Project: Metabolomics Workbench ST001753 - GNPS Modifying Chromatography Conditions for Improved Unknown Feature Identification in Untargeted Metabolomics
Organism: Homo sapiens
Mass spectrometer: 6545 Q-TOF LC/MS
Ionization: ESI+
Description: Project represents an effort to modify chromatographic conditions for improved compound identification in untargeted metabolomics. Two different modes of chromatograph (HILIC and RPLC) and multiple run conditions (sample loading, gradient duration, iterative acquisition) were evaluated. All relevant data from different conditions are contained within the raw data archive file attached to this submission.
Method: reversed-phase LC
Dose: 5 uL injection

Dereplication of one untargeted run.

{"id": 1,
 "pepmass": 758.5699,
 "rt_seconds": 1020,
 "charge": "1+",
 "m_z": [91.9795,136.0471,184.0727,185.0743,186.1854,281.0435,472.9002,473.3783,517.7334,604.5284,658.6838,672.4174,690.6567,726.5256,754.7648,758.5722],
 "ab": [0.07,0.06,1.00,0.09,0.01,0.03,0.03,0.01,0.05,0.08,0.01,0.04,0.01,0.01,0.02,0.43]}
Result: Fragments are those of a phosphatidylcholine. Mass fits PC 34:2, C42H80NO8P, as [M+H]+.
Peaks: 184.0727 C5H15NO4P+; 604.5284 C38H70NO4+ (loss of C4H11O4P); 758.5722 C42H81NO8P+ (precursor)

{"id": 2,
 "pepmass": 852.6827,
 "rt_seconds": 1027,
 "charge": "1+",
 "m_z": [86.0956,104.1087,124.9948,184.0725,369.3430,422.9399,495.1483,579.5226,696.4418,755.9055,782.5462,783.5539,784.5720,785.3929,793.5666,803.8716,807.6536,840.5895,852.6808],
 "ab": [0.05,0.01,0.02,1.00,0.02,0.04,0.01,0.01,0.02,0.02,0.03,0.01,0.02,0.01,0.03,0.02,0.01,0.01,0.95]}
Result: Level 3: PC O-42:4 | C50H94NO7P | [M+H]+.
Peaks: 86.0956 C5H12N+; 184.0725 C5H15NO4P+; 852.6808 C50H95NO7P+ (precursor)

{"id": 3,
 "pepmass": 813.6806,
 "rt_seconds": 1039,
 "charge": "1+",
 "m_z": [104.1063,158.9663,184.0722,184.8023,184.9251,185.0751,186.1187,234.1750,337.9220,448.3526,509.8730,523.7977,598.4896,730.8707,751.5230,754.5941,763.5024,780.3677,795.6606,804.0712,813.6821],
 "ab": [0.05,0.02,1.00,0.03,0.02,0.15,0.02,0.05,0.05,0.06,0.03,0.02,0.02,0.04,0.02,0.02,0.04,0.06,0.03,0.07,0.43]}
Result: Lipid: SM 42:2;O2 (C47H93N2O6P, [M+H]+).
Peaks: 104.1063 C5H14NO+; 184.0722 C5H15NO4P+; 448.3526 C24H51NO4P+; 813.6821 C47H94N2O6P+ (precursor)

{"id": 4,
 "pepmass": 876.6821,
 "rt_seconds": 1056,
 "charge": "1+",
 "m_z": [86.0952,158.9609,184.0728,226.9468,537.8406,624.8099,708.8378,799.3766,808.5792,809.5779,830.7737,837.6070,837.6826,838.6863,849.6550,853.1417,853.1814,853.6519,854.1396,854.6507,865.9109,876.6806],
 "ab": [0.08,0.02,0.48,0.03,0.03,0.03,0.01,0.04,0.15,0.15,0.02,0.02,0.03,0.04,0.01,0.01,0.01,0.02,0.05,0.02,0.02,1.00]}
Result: ether phosphatidylcholine; PC O-44:6; C52H94NO7P; [M+H]+.
Peaks: 86.0952 C5H12N+; 184.0728 C5H15NO4P+; 876.6806 C52H95NO7P+ (precursor)

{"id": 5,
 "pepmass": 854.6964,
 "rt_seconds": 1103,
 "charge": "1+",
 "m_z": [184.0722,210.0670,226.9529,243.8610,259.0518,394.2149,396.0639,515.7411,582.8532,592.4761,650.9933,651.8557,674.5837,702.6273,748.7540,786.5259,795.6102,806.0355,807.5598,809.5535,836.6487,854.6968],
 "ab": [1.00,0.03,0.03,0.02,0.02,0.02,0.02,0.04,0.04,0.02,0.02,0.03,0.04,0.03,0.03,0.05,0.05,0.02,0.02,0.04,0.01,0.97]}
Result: Level 3: PC O-42:3 | C50H96NO7P | [M+H]+.
Peaks: 184.0722 C5H15NO4P+; 674.5837 C39H81NO5P+ (loss of C11H16O2); 854.6968 C50H97NO7P+ (precursor)
